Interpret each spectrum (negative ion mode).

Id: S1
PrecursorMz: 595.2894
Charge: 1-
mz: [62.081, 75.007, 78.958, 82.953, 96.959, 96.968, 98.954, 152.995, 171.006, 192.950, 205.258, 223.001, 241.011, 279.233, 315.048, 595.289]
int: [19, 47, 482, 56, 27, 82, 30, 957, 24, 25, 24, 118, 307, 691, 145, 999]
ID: Level 3: LPI 18:2 | C27H49O12P | [M-H]-. CE 27.5.
Peak formulas, by exact mass: 223.001: C6H8O7P- | 279.233: C18H31O2- | 315.048: C9H16O10P- | 595.289: C27H48O12P- (precursor)

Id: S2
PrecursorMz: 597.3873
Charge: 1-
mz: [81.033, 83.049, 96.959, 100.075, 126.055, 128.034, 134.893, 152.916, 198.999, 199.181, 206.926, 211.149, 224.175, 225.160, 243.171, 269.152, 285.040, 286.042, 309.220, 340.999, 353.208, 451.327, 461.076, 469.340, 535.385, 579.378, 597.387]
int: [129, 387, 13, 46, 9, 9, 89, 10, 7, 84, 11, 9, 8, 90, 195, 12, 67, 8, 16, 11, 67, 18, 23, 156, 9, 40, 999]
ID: Ion C30H53N4O8-, likely [M-H]- of C30H54N4O8; structure open. Likely class: Fatty Acyls. Confidence 0.97. CE 27.5.
Chance of each structure for C30H54N4O8 [M-H]-: O=C(O)CCCCC(=O)NCCCCCCNC(=O)CCCCC(=O)NCCCCCCNC(=O)CCCCC(=O)O (in silico) (0.16) | O=C(O)CCCCCNC(=O)CCCCCNC(=O)CCCCCNC(=O)CCCCCNC(=O)CCCCC(=O)O (0.07) | other (0.77)
Peak formulas, by exact mass: 81.033: C3H3N3-• | 243.171: C12H23N2O3- | 285.040: C15H9O6- | 309.220: C17H29N2O3- | 353.208: C18H29N2O5- | 469.340: C24H45N4O5- | 579.378: C30H51N4O7- (loss of H2O) | 597.387: C30H53N4O8- (precursor)

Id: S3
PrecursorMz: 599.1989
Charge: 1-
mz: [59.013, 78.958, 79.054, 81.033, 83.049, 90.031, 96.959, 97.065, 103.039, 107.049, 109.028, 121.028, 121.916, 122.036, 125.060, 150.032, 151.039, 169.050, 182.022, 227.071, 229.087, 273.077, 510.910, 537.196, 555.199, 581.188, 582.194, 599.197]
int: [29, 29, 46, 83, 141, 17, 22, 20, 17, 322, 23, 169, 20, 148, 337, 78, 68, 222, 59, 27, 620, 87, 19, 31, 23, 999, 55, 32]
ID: Formula C27H27F3N8O5 ([M-H]-), rings plus double bonds: 17. No structure assigned. CE 27.5.
Peak formulas, by exact mass: 107.049: C5H5N3-• | 121.028: C5H4F3- | 122.036: C5H4N3O- | 581.188: C27H24F3N8O4- (loss of H2O) | 599.197: C27H26F3N8O5- (precursor)

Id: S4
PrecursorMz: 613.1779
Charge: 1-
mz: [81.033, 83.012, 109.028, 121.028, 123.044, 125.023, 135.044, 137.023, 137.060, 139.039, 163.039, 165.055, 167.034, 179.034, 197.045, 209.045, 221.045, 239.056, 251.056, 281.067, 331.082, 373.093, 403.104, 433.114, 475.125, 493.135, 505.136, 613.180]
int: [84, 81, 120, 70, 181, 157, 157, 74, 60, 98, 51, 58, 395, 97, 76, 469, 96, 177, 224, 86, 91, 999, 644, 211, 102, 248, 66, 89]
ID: Ion C27H33O16-, likely [M-H]- of C27H34O16; structure open. Confidence 1.00. CE 27.5.
Chance of each structure for C27H34O16 [M-H]-: O=C(CCc1ccc(O)c(O)c1)c1c(O)c(C2OC(CO)C(O)C(O)C2O)c(O)c(C2OC(CO)C(O)C(O)C2O)c1O (in silico) (0.15) | OCC1OC(c2c(O)c3c(c(C4OC(CO)C(O)C(O)C4O)c2O)OC(c2ccc(O)c(O)c2)C(O)C3)C(O)C(O)C1O (0.06) | other (0.79)
Peak formulas, by exact mass: 221.045: C11H9O5- | 239.056: C11H11O6- | 251.056: C12H11O6- | 281.067: C13H13O7- | 331.082: C17H15O7- | 373.093: C19H17O8- | 403.104: C20H19O9- | 433.114: C21H21O10- | 475.125: C23H23O11- | 493.135: C23H25O12- | 505.136: C24H25O12- | 613.180: C27H33O16- (precursor)

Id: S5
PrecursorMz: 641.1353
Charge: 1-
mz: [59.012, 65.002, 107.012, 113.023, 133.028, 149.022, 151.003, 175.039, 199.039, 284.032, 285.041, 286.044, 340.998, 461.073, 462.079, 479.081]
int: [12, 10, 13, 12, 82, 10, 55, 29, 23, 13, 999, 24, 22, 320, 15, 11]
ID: The ion is C27H29O18-. Confidence 0.94. CE 27.5.
Peak formulas, by exact mass: 285.041: C15H9O6- | 461.073: C21H17O12-

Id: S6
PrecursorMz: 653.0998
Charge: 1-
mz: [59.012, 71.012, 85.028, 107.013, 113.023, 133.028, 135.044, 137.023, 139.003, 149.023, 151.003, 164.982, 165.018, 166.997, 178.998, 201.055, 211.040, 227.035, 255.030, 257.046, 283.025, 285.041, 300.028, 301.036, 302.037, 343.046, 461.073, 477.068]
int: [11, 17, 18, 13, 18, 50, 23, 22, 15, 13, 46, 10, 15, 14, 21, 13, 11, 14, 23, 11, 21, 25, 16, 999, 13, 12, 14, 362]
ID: Ion C27H25O19-, likely [M-H]- of C27H26O19; structure open. Confidence 1.00. CE 27.5.
Peak formulas, by exact mass: 301.036: C15H9O7- | 477.068: C21H17O13-

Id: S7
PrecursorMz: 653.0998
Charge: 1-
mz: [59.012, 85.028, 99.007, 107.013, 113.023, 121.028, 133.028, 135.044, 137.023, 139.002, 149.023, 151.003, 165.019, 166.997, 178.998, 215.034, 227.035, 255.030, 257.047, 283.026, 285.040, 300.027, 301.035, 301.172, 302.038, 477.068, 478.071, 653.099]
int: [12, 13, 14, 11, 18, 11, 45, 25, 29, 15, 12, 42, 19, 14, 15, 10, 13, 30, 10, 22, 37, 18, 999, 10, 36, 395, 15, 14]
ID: Ion C27H25O19-, likely [M-H]- of C27H26O19; structure open. Confidence 1.00. CE 27.5.
Peak formulas, by exact mass: 301.035: C15H9O7- | 477.068: C21H17O13- | 653.099: C27H25O19- (precursor)

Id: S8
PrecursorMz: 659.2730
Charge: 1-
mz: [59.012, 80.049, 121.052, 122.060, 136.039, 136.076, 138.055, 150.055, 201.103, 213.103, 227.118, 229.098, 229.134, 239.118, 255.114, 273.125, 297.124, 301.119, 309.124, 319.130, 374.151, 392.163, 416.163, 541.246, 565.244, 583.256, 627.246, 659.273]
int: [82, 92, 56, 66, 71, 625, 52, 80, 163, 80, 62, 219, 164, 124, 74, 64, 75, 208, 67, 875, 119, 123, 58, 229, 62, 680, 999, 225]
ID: Ion C35H39N4O9-, likely [M-H]- of C35H40N4O9; structure open. Confidence 0.99. CE 27.5.
Chance of each structure for C35H40N4O9 [M-H]-: CCc1c(Cc2[nH]c3c(c2C)C(=O)C(C(=O)OC)C3c2[nH]c(C=C3NC(=O)C(C(O)CO)=C3C)c(C)c2CCC(=O)O)[nH]c(C=O)c1C (in silico) (0.07) | COC(=O)C1C(=O)c2c([nH]c(Cc3[nH]c(C=O)c(C)c3CCO)c2C)C1c1[nH]c(CC2NC(=O)C(C3CO3)=C2C)c(C)c1CCC(=O)O (in silico) (0.03) | other (0.90)
Peak formulas, by exact mass: 121.052: C5H5N4- | 136.076: C6H8N4-• | 229.098: C13H13N2O2- | 255.114: C15H15N2O2- | 273.125: C15H17N2O3- | 319.130: C16H19N2O5- | 374.151: C22H20N3O3- | 392.163: C22H22N3O4- | 416.163: C24H22N3O4- | 583.256: C33H35N4O6- (loss of C2H4O3) | 627.246: C34H35N4O8- (loss of CH4O) | 659.273: C35H39N4O9- (precursor)

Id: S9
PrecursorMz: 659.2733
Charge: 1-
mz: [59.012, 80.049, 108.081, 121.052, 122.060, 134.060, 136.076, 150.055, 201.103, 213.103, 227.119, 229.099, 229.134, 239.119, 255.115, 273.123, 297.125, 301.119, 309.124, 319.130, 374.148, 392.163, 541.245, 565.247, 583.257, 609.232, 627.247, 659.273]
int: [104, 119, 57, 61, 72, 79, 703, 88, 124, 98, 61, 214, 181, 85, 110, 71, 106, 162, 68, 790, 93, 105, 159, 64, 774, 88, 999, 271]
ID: Ion C35H39N4O9-, likely [M-H]- of C35H40N4O9; structure open. Confidence 0.98. CE 27.5.
Chance of each structure for C35H40N4O9 [M-H]-: CCc1c(Cc2[nH]c3c(c2C)C(=O)C(C(=O)OC)C3c2[nH]c(C=C3NC(=O)C(C(O)CO)=C3C)c(C)c2CCC(=O)O)[nH]c(C=O)c1C (in silico) (0.07) | COC(=O)C1C(=O)c2c([nH]c(Cc3[nH]c(C=O)c(C)c3CCO)c2C)C1c1[nH]c(CC2NC(=O)C(C3CO3)=C2C)c(C)c1CCC(=O)O (in silico) (0.03) | other (0.90)
Peak formulas, by exact mass: 121.052: C5H5N4- | 136.076: C6H8N4-• | 201.103: C12H13N2O- | 227.119: C14H15N2O- | 229.099: C13H13N2O2- | 229.134: C14H17N2O- | 239.119: C15H15N2O- | 255.115: C15H15N2O2- | 297.125: C17H17N2O3- | 319.130: C16H19N2O5- | 374.148: C16H24NO9- | 392.163: C22H22N3O4- | 583.257: C33H35N4O6- (loss of C2H4O3) | 627.247: C34H35N4O8- (loss of CH4O) | 659.273: C35H39N4O9- (precursor)

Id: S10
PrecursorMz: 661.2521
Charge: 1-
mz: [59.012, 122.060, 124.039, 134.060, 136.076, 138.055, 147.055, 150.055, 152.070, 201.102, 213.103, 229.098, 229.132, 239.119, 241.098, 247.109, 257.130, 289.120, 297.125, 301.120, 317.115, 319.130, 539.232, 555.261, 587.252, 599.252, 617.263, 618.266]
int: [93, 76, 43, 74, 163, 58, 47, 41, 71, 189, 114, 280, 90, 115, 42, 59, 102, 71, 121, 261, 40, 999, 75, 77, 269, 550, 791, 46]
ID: Ion C34H37N4O10-, likely [M-H]- of C34H38N4O10; structure open. Likely class: Tetrapyrroles and derivatives. Confidence 0.98. CE 27.5.
Chance of each structure for C34H38N4O10 [M-H]-: CC1=C(C(O)CO)C(=O)NC1=Cc1[nH]c(C2c3[nH]c(Cc4[nH]c(C=O)c(C)c4CCO)c(C)c3C(=O)C2C(=O)O)c(CCC(=O)O)c1C (in silico) (0.08) | Cc1c2[nH]c(c1CCC(=O)O)C=c1[nH]c(c(C)c1CCC(=O)O)=CC1=C(O)C(C)(CC(=O)O)C(=CC3=C(O)C(C)(CC(=O)O)C(=C2)N3)N1 (0.07) | other (0.85)
Peak formulas, by exact mass: 136.076: C6H8N4-• | 229.098: C13H13N2O2- | 239.119: C15H15N2O- | 247.109: C13H15N2O3- | 257.130: C15H17N2O2- | 289.120: C15H17N2O4- | 297.125: C17H17N2O3- | 301.120: C16H17N2O4- | 317.115: C16H17N2O5- | 319.130: C16H19N2O5- | 587.252: C32H35N4O7- (loss of C2H2O3) | 599.252: C33H35N4O7- (loss of CH2O3) | 617.263: C33H37N4O8- (loss of CO2)

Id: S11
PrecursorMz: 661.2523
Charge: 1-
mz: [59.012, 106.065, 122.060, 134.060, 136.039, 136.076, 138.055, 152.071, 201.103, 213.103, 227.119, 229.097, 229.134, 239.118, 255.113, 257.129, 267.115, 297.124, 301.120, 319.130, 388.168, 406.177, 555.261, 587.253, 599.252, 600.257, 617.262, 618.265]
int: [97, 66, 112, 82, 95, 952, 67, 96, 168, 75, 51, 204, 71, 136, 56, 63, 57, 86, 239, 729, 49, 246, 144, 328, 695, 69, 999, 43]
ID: Ion C34H37N4O10-, likely [M-H]- of C34H38N4O10; structure open. Likely class: Tetrapyrroles and derivatives. Confidence 0.99. CE 27.5.
Chance of each structure for C34H38N4O10 [M-H]-: CC1=C(C(O)CO)C(=O)NC1=Cc1[nH]c(C2c3[nH]c(Cc4[nH]c(C=O)c(C)c4CCO)c(C)c3C(=O)C2C(=O)O)c(CCC(=O)O)c1C (in silico) (0.08) | Cc1c2[nH]c(c1CCC(=O)O)C=c1[nH]c(c(C)c1CCC(=O)O)=CC1=C(O)C(C)(CC(=O)O)C(=CC3=C(O)C(C)(CC(=O)O)C(=C2)N3)N1 (0.07) | other (0.85)
Peak formulas, by exact mass: 122.060: C5H6N4-• | 136.076: C6H8N4-• | 227.119: C14H15N2O- | 239.118: C12H17NO4-• | 267.115: C16H15N2O2- | 301.120: C16H17N2O4- | 319.130: C16H19N2O5- | 388.168: C23H22N3O3- | 406.177: C23H24N3O4- | 587.253: C32H35N4O7- (loss of C2H2O3) | 599.252: C33H35N4O7- (loss of CH2O3) | 617.262: C33H37N4O8- (loss of CO2)

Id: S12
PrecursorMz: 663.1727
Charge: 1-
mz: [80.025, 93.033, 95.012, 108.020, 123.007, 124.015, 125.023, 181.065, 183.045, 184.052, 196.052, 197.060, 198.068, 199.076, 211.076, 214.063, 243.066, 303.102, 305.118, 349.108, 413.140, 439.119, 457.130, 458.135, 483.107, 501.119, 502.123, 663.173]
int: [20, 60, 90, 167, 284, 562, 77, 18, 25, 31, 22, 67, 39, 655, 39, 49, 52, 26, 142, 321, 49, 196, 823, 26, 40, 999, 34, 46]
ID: Ion C34H31O14-, likely [M-H]- of C34H32O14; structure open. Confidence 0.93. CE 27.5.
Peak formulas, by exact mass: 243.066: C14H11O4- | 305.118: C20H17O3- | 349.108: C21H17O5- | 413.140: C26H21O5- | 439.119: C27H19O6- | 457.130: C27H21O7- | 501.119: C28H21O9- | 663.173: C34H31O14- (precursor)

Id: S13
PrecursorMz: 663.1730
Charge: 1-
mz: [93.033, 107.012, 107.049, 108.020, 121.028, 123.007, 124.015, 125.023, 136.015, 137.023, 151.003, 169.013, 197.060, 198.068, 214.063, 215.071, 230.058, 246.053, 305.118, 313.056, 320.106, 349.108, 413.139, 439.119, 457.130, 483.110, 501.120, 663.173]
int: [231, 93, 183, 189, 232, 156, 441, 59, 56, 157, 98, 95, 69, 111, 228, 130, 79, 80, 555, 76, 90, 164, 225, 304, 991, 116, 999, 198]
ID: Ion C34H31O14-, likely [M-H]- of C34H32O14; structure open. Confidence 0.92. CE 27.5.
Peak formulas, by exact mass: 305.118: C20H17O3- | 349.108: C21H17O5- | 413.139: C26H21O5- | 439.119: C27H19O6- | 457.130: C27H21O7- | 483.110: C28H19O8- | 501.120: C28H21O9- | 663.173: C34H31O14- (precursor)

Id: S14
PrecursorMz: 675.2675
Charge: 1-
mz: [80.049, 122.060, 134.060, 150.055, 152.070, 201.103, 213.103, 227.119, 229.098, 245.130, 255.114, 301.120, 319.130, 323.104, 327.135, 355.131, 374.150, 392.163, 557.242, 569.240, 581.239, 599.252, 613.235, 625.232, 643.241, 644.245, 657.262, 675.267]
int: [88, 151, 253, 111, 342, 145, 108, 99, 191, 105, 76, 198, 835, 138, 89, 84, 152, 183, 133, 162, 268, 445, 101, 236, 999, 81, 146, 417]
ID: Ion C35H39N4O10-, likely [M-H]- of C35H40N4O10; structure open. Likely class: Tetrapyrroles and derivatives. Confidence 0.96. CE 27.5.
Chance of each structure for C35H40N4O10 [M-H]-: Ep-PxB-3, COC(=O)C1C(=O)c2c([nH]c(Cc3[nH]c(C=O)c(C)c3CCO)c2C)C1c1[nH]c(C=C2NC(=O)C(C(O)CO)=C2C)c(C)c1CCC(=O)O (in silico) (0.18) | other (0.82)
Peak formulas, by exact mass: 122.060: C5H6N4-• | 134.060: C6H6N4-• | 150.055: C6H6N4O-• | 152.070: C6H8N4O-• | 201.103: C12H13N2O- | 213.103: C13H13N2O- | 227.119: C14H15N2O- | 229.098: C13H13N2O2- | 245.130: C14H17N2O2- | 255.114: C15H15N2O2- | 301.120: C16H17N2O4- | 319.130: C16H19N2O5- | 323.104: C18H15N2O4- | 355.131: C19H19N2O5- | 374.150: C19H22N2O6-• | 392.163: C22H22N3O4- | 569.240: C31H37O10- | 599.252: C33H35N4O7- (loss of C2H4O3) | 625.232: C34H33N4O8- (loss of CH6O2) | 643.241: C34H35N4O9- (loss of CH4O) | 675.267: C35H39N4O10- (precursor)

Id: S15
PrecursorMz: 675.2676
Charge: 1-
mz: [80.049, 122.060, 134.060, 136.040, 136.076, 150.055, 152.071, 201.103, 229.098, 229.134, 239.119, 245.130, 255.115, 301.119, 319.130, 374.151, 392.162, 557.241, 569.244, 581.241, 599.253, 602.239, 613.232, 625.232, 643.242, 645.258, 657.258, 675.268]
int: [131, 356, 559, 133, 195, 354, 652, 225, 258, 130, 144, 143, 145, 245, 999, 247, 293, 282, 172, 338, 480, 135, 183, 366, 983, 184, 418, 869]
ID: Ion C35H39N4O10-, likely [M-H]- of C35H40N4O10; structure open. Confidence 0.94. CE 27.5.
Chance of each structure for C35H40N4O10 [M-H]-: Ep-PxB-3, COC(=O)C1C(=O)c2c([nH]c(Cc3[nH]c(C=O)c(C)c3CCO)c2C)C1c1[nH]c(C=C2NC(=O)C(C(O)CO)=C2C)c(C)c1CCC(=O)O (in silico) (0.18) | other (0.82)
Peak formulas, by exact mass: 122.060: C5H6N4-• | 134.060: C6H6N4-• | 136.040: C5H4N4O-• | 136.076: C6H8N4-• | 150.055: C6H6N4O-• | 152.071: C6H8N4O-• | 229.098: C13H13N2O2- | 245.130: C14H17N2O2- | 255.115: C15H15N2O2- | 319.130: C16H19N2O5- | 374.151: C22H20N3O3- | 392.162: C22H22N3O4- | 569.244: C34H35NO7-• | 599.253: C33H35N4O7- (loss of C2H4O3) | 613.232: C33H33N4O8- (loss of C2H6O2) | 625.232: C34H33N4O8- (loss of CH6O2) | 643.242: C34H35N4O9- (loss of CH4O) | 645.258: C34H37N4O9- (loss of CH2O) | 657.258: C35H37N4O9- (loss of H2O) | 675.268: C35H39N4O10- (precursor)

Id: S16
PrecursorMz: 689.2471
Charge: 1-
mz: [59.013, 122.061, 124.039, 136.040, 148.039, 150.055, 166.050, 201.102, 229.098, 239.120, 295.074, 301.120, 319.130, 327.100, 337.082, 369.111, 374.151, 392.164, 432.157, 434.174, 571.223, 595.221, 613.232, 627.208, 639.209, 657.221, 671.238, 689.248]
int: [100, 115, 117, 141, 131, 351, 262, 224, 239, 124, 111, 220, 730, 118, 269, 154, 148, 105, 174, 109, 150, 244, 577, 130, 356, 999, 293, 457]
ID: Level 4: C34H33F3N8O5 | [M-H]-. CE 27.5.
Peak formulas, by exact mass: 124.039: C4H4N4O-• | 613.232: C32H28F3N8O2- (loss of C2H4O3) | 627.208: C32H27F2N7O5-• | 639.209: C33H26F3N8O3- (loss of CH6O2) | 657.221: C33H28F3N8O4- (loss of CH4O) | 671.238: C34H30F3N8O4- (loss of H2O) | 689.248: C34H32F3N8O5- (precursor)

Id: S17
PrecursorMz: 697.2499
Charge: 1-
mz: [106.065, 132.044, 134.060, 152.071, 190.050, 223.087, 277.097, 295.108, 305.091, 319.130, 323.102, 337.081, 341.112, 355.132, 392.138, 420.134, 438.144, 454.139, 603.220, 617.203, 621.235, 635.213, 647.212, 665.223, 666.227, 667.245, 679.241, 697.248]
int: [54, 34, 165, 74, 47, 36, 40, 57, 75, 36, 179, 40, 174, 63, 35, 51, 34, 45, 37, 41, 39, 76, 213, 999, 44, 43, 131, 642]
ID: Formula C39H32F2N8O3 ([M-H]-), rings plus double bonds: 27. No structure assigned. CE 27.5.
Peak formulas, by exact mass: 295.108: C10H12FN8O2- | 454.139: C27H18F2N3O2- | 635.213: C37H25F2N8O- (loss of C2H6O2) | 647.212: C38H25F2N8O- (loss of CH6O2) | 665.223: C38H27F2N8O2- (loss of CH4O) | 679.241: C39H29F2N8O2- (loss of H2O) | 697.248: C39H31F2N8O3- (precursor)

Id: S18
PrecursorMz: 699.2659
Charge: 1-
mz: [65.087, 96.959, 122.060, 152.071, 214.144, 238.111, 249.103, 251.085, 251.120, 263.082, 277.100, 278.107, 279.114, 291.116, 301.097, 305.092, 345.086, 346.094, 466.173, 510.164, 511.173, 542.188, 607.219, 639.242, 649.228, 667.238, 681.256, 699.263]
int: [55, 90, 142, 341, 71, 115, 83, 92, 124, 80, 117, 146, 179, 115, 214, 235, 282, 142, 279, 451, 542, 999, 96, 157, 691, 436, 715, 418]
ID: Precursor ion composition C42H32FN8O2-; no structure assigned. CE 27.5.
Peak formulas, by exact mass: 122.060: C5H6N4-• | 238.111: C10H13FN5O- | 249.103: C9H10FN8- | 277.100: C17H13N2O2- | 278.107: C12H13FN5O2- | 291.116: C18H15N2O2- | 345.086: C16H9N8O2- | 346.094: C16H10N8O2-• | 466.173: C32H21FN3- | 542.188: C37H24N3O2- | 639.242: C40H29N7O2-• | 649.228: C41H26FN8- (loss of CH6O2) | 667.238: C41H28FN8O- (loss of CH4O) | 681.256: C42H30FN8O- (loss of H2O) | 699.263: C42H32FN8O2- (precursor)

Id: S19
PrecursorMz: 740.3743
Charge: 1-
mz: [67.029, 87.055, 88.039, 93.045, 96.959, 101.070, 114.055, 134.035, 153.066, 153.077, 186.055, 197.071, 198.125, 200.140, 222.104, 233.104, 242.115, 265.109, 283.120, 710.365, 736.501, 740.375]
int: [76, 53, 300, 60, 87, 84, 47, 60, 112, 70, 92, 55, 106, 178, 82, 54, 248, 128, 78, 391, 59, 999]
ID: Best formula C41H49F2N7O4 as [M-H]-; not identified further. CE 27.5.
Peak formulas, by exact mass: 153.066: C5H7N5O-• | 197.071: C4H10FN4O4- | 198.125: C9H16N3O2- | 222.104: C14H12N3- | 242.115: C10H16N3O4- | 265.109: C13H11N7-• | 283.120: C13H13N7O-• | 710.365: C40H46F2N7O3- (loss of CH2O) | 740.375: C41H48F2N7O4- (precursor)

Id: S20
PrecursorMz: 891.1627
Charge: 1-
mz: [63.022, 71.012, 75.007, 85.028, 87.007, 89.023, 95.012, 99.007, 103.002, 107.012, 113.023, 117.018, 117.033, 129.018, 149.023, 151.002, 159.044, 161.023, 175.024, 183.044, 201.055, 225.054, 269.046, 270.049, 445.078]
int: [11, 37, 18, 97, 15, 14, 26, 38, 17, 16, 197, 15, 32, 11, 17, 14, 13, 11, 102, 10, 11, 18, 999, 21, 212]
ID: Putatively baicalin (C21H18O11, [2M-H]-): O=C(O)C1OC(Oc2cc3oc(-c4ccccc4)cc(=O)c3c(O)c2O)C(O)C(O)C1O A positional isomer or stereoisomer could give the same spectrum. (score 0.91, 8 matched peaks). CE 27.5.
Peak formulas, by exact mass: 269.046: C15H9O5- | 445.078: C21H17O11-

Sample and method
Study organism: Marchantia polymorpha
Mass spectrometer: Q Exactive
Project: Reference metabolome of Marchantia polymorpha, several tissues, redundant spectra removed
